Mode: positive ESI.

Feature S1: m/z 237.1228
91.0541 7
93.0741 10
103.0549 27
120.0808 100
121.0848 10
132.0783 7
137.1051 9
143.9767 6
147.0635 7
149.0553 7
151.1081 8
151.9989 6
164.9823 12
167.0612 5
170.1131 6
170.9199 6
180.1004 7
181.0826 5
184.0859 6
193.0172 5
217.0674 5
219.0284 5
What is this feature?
C12H17N2O3+; most likely C12H16N2O3 as [M+H]+. No structure assigned. Class: Carboxylic acids and derivatives. Confidence 0.98. It comes off at 1.6 min.
Peak formulas, by exact mass: 180.1004 C10H14NO2+ (C2H3NO lost) | 120.0808 C8H10N+ | 91.0541 C7H7+

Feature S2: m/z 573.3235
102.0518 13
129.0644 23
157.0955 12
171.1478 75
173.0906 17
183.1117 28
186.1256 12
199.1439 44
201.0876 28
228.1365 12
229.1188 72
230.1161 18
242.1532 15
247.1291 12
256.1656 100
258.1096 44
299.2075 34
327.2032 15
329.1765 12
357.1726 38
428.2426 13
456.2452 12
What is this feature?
C25H45N6O9+; most likely C25H44N6O9 as [M+H]+. No structure assigned. Class: Carboxylic acids and derivatives. Confidence 0.95. It comes off at 2.6 min.
Possible structures for C25H44N6O9 [M+H]+ (probability): CC(NC(=O)CNC(=O)C(NC(=O)C(N)C(C)C)C(C)C)C(=O)NC(CCC(=O)O)C(=O)NC(C(=O)O)C(C)C (in silico) 11% | none of these 89%
Peak formulas, by exact mass: 357.1726 C10H25N6O8+ | 329.1765 C9H25N6O7+ | 327.2032 C17H29NO5+• | 299.2075 C14H27N4O3+ | 256.1656 C12H22N3O3+ | 247.1291 C11H15N6O+ | 242.1532 C16H20NO+ | 230.1161 C14H16NO2+ | 229.1188 C11H13N6+ | 201.0876 C9H9N6+ | 199.1439 C10H19N2O2+ | 183.1117 C9H15N2O2+ | 173.0906 C7H13N2O3+ | 171.1478 C9H19N2O+

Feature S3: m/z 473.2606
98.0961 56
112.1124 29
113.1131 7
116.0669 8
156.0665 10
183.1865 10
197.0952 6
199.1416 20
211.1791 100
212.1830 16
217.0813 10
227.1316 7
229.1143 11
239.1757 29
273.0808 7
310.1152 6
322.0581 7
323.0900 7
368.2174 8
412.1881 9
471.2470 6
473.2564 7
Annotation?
Not annotated. It comes off at 2.6 min.

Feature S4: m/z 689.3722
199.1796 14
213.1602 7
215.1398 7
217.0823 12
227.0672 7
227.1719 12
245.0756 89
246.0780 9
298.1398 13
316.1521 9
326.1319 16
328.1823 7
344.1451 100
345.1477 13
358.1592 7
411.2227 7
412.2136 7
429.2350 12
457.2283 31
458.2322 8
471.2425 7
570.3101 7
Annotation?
C30H53N6O12+; most likely C30H52N6O12 as [M+H]+. No structure assigned. Confidence 0.94. It comes off at 3.2 min.
Peak formulas, by exact mass: 570.3101 C26H44N5O9+ | 457.2283 C20H33N4O8+ | 429.2350 C21H35NO8+• | 344.1451 C14H22N3O7+ | 328.1823 C10H26N5O7+ | 245.0756 C9H13N2O6+ | 227.0672 C10H7N6O+ | 217.0823 C9H9N6O+ | 199.1796 C11H23N2O+

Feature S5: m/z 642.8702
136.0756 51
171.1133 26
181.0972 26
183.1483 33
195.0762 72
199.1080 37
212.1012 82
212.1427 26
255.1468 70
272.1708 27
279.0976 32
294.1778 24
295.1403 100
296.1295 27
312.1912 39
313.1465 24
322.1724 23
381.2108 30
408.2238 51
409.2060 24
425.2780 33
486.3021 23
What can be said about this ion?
Not annotated. It comes off at 3.7 min.

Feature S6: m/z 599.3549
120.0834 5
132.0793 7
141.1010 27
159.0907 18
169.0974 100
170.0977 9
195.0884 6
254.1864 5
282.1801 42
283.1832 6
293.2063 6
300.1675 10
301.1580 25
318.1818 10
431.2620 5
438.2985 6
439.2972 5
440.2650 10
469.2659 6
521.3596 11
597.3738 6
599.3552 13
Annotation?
C31H47N6O6+; most likely C31H46N6O6 as [M+H]+. No structure assigned. Class: Polypeptides. Confidence 0.95. It comes off at 4.0 min.
Peak formulas, by exact mass: 599.3552 C31H47N6O6+ precursor | 521.3596 C30H45N6O2+ (CH2O4 lost) | 440.2650 C24H34N5O3+ | 438.2985 C28H40NO3+ | 301.1580 C22H21O+ | 282.1801 C14H24N3O3+ | 254.1864 C13H24N3O2+ | 169.0974 C8H13N2O2+ | 159.0907 C10H11N2+ | 141.1010 C7H13N2O+

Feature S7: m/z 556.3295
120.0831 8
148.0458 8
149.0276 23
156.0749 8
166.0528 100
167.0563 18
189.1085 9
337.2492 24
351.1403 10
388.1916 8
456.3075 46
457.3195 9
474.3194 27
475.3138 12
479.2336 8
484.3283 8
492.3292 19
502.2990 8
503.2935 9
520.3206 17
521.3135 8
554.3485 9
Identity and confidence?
Composition C29H50NO7S+; not identified further. Class: Steroids and steroid derivatives. Confidence 0.96. It comes off at 4.2 min.
Peak formulas, by exact mass: 492.3292 C28H46NO6+ (CH4OS lost) | 474.3194 C28H44NO5+ (CH6O2S lost) | 166.0528 C5H12NO3S+ | 120.0831 C5H14NS+

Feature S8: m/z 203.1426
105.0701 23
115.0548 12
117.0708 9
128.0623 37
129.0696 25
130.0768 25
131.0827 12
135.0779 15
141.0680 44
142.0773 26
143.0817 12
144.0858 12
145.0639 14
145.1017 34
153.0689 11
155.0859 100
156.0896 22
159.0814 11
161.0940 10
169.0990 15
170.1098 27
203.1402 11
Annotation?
Composition C14H19O+; not identified further. May be an in-source fragment. Confidence 0.97. It comes off at 4.4 min.
Peak formulas, by exact mass: 203.1402 C14H19O+ precursor | 155.0859 C12H11+ (C2H8O lost) | 145.0639 C10H9O+ (C4H10 lost) | 142.0773 C11H10+• | 130.0768 C10H10+• | 129.0696 C10H9+ (C4H10O lost) | 128.0623 C10H8+• | 105.0701 C8H9+ (C6H10O lost)

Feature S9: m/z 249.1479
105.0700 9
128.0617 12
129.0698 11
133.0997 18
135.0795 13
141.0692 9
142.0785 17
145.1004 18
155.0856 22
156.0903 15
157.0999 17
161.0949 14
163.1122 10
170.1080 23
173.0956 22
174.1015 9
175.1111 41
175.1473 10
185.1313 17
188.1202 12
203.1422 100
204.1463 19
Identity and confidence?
C15H21O3+; most likely C15H20O3 as [M+H]+. No structure assigned. Confidence 0.91. It comes off at 4.4 min.
Peak formulas, by exact mass: 203.1422 C14H19O+ (CH2O2 lost) | 185.1313 C14H17+ (CH2O2 + H2O lost) | 175.1473 C13H19+ (C2H2O3 lost) | 175.1111 C12H15O+ (C3H6O2 lost) | 173.0956 C12H13O+ (C3H8O2 lost) | 170.1080 C13H14+• | 163.1122 C11H15O+ (C4H6O2 lost) | 161.0949 C11H13O+ (C4H8O2 lost) | 157.0999 C12H13+ (C3H8O3 lost) | 155.0856 C12H11+ (C3H10O3 lost) | 145.1004 C11H13+ | 135.0795 C9H11O+ | 129.0698 C10H9+ | 128.0617 C10H8+• | 105.0700 C8H9+

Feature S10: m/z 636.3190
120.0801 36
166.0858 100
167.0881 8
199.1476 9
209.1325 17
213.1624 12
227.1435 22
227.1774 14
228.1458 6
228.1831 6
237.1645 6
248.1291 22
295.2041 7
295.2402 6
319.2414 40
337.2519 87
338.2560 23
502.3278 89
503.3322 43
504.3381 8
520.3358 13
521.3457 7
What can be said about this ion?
C33H50NO9S+; most likely C33H49NO9S as [M+H]+. No structure assigned. Confidence 0.97. It comes off at 5.1 min.
Possible structures for C33H49NO9S [M+H]+ (probability): CC(CCC(=O)NC(Cc1ccccc1)C(=O)O)C1CCC2C3C(O)CC4CC(OS(=O)(=O)O)CCC4(C)C3CC(O)C12C (in silico) 16% | CC(CCC(=O)NC(Cc1ccccc1)C(=O)O)C1CCC2C3C(O)CC4CC(O)CCC4(C)C3CC(OS(=O)(=O)O)C12C (in silico) 6% | none of these 78%
Peak formulas, by exact mass: 521.3457 C30H49O7+ | 520.3358 C30H48O7+• | 502.3278 C30H46O6+• | 337.2519 C24H33O+ | 319.2414 C24H31+ | 295.2402 C22H31+ | 295.2041 C21H27O+ | 213.1624 C16H21+ | 209.1325 C16H17+ | 199.1476 C15H19+ | 166.0858 C9H12NO2+ | 120.0801 C8H10N+

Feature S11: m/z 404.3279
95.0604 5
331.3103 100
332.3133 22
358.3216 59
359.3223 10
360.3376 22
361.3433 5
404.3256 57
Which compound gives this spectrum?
C24H42N3O2+; most likely C24H41N3O2 as [M+H]+. No structure assigned. Class: Carboxylic acids and derivatives. Confidence 0.97. It comes off at 5.7 min.
Possible structures for C24H41N3O2 [M+H]+ (probability): CCCCCCCCC=CCCCCCCCC1NC(C(=O)O)Cc2[nH]cnc21 (in silico) 20% | none of these 80%
Peak formulas, by exact mass: 404.3256 C24H42N3O2+ precursor | 358.3216 C23H40N3+ (CH2O2 lost) | 331.3103 C22H39N2+ (C2H3NO2 lost) | 95.0604 C5H7N2+

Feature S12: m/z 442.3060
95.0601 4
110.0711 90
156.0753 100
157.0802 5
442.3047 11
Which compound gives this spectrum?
Lipid *NC(Cc1ncc[nH]1)C(=O)O with * = one 20:4 acyl chain (C26H39N3O3, [M+H]+), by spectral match. The isomer FA 20:4 amide of histidine fits about as well. It comes off at 6.0 min.
Peak formulas, by exact mass: 442.3047 C26H40N3O3+ precursor | 156.0753 C6H10N3O2+ | 110.0711 C5H8N3+ | 95.0601 C5H7N2+

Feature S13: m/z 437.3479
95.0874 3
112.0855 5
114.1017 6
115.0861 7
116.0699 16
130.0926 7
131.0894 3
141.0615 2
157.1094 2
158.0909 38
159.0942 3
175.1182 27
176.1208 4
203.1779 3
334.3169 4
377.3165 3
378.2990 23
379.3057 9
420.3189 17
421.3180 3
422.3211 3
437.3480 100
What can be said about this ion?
C24H45N4O3+; most likely C24H44N4O3 as [M+H]+. No structure assigned. Confidence 0.96. It comes off at 6.0 min.
Peak formulas, by exact mass: 437.3480 C24H45N4O3+ precursor | 379.3057 C21H39N4O2+ (C3H6O lost) | 378.2990 C23H40NO3+ (CH5N3 lost) | 203.1779 C15H23+ | 175.1182 C6H15N4O2+ | 158.0909 C6H12N3O2+ | 116.0699 C5H10NO2+ | 115.0861 C5H11N2O+ | 114.1017 C5H12N3+

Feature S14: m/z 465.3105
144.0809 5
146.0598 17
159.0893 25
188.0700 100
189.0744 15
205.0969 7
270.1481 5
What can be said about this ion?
C29H41N2O3+; most likely C29H40N2O3 as [M+H]+. No structure assigned. Class: Carboxylic acids and derivatives. Confidence 0.96. It comes off at 6.6 min.
Peak formulas, by exact mass: 270.1481 C17H20NO2+ | 205.0969 C11H13N2O2+ | 188.0700 C11H10NO2+ | 146.0598 C9H8NO+ | 144.0809 C10H10N+

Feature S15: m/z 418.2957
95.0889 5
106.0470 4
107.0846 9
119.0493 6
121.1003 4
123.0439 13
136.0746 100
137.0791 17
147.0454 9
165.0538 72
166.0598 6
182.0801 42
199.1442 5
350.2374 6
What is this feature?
Tentative: FA 16:1 amide of tyrosine (C25H39NO4, [M+H]+). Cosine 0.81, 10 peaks. It comes off at 7.0 min.
Peak formulas, by exact mass: 182.0801 C9H12NO3+ | 165.0538 C9H9O3+ | 136.0746 C8H10NO+ | 123.0439 C7H7O2+ | 121.1003 C9H13+ | 119.0493 C8H7O+ | 107.0846 C8H11+

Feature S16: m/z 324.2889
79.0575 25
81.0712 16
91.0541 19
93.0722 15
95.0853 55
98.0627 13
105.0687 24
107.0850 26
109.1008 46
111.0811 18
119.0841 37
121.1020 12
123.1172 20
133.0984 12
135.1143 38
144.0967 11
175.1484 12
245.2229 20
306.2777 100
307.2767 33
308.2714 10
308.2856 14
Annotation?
Composition C20H38NO2+; not identified further. Confidence 0.99. It comes off at 7.1 min.
Peak formulas, by exact mass: 306.2777 C20H36NO+ (H2O lost) | 175.1484 C13H19+ | 123.1172 C9H15+ | 109.1008 C8H13+ | 107.0850 C8H11+ | 105.0687 C8H9+ | 95.0853 C7H11+ | 91.0541 C7H7+

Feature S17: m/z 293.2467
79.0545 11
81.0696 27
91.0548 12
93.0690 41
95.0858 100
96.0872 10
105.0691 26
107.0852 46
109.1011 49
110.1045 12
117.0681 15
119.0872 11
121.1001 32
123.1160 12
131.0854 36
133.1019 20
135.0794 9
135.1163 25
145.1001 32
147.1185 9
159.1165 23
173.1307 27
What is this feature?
Composition C19H33O2+; not identified further. Confidence 1.00. It comes off at 7.4 min.
Peak formulas, by exact mass: 159.1165 C12H15+ | 145.1001 C11H13+ | 135.1163 C10H15+ | 135.0794 C9H11O+ | 131.0854 C10H11+ | 123.1160 C9H15+ | 121.1001 C9H13+ | 109.1011 C8H13+ | 107.0852 C8H11+ | 105.0691 C8H9+ | 95.0858 C7H11+ | 93.0690 C7H9+ | 91.0548 C7H7+ | 81.0696 C6H9+ | 79.0545 C6H7+

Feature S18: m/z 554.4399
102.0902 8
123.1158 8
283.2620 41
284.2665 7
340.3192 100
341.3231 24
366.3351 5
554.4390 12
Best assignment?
Composition C32H60NO6+; not identified further. Class: Fatty Acyls. Confidence 0.96. It comes off at 7.5 min.
Peak formulas, by exact mass: 554.4390 C32H60NO6+ precursor | 366.3351 C23H44NO2+ | 340.3192 C21H42NO2+ | 283.2620 C18H35O2+ | 123.1158 C9H15+ | 102.0902 C5H12NO+

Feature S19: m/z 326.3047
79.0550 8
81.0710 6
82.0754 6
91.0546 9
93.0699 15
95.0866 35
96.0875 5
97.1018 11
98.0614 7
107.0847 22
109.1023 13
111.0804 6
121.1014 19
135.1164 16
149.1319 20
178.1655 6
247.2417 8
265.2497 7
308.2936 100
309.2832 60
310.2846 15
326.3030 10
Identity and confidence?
[M+H]+ of NAE 18:1, C20H39NO2. Confidence 0.93. It comes off at 7.6 min.
Peak formulas, by exact mass: 326.3030 C20H40NO2+ precursor | 308.2936 C20H38NO+ (H2O lost) | 247.2417 C18H31+ (C2H9NO2 lost) | 149.1319 C11H17+ | 135.1164 C10H15+ | 121.1014 C9H13+ | 111.0804 C7H11O+ | 107.0847 C8H11+ | 97.1018 C7H13+ | 93.0699 C7H9+ | 91.0546 C7H7+ | 79.0550 C6H7+

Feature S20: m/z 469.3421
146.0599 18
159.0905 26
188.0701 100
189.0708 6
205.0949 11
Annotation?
C29H45N2O3+; most likely C29H44N2O3 as [M+H]+. No structure assigned. Class: Carboxylic acids and derivatives. Confidence 0.95. It comes off at 8.1 min.
Peak formulas, by exact mass: 188.0701 C11H10NO2+ | 159.0905 C10H11N2+ | 146.0599 C9H8NO+

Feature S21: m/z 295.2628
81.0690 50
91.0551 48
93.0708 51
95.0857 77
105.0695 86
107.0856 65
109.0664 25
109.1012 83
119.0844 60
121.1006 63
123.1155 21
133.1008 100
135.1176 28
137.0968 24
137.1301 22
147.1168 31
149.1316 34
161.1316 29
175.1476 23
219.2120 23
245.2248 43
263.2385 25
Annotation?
Composition C19H35O2+; not identified further. Class: Fatty Acyls. Confidence 1.00. It comes off at 8.9 min.
Peak formulas, by exact mass: 245.2248 C18H29+ (CH6O2 lost) | 161.1316 C12H17+ | 149.1316 C11H17+ | 147.1168 C11H15+ | 133.1008 C10H13+ | 123.1155 C9H15+ | 121.1006 C9H13+ | 119.0844 C9H11+ | 109.1012 C8H13+ | 107.0856 C8H11+ | 105.0695 C8H9+ | 95.0857 C7H11+ | 81.0690 C6H9+

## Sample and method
Source: Mus musculus
MS platform: impact
Material: caecum tissue
Health: healthy
Method: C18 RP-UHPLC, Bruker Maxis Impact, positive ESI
Extract: methanol-water (1:1)
Title: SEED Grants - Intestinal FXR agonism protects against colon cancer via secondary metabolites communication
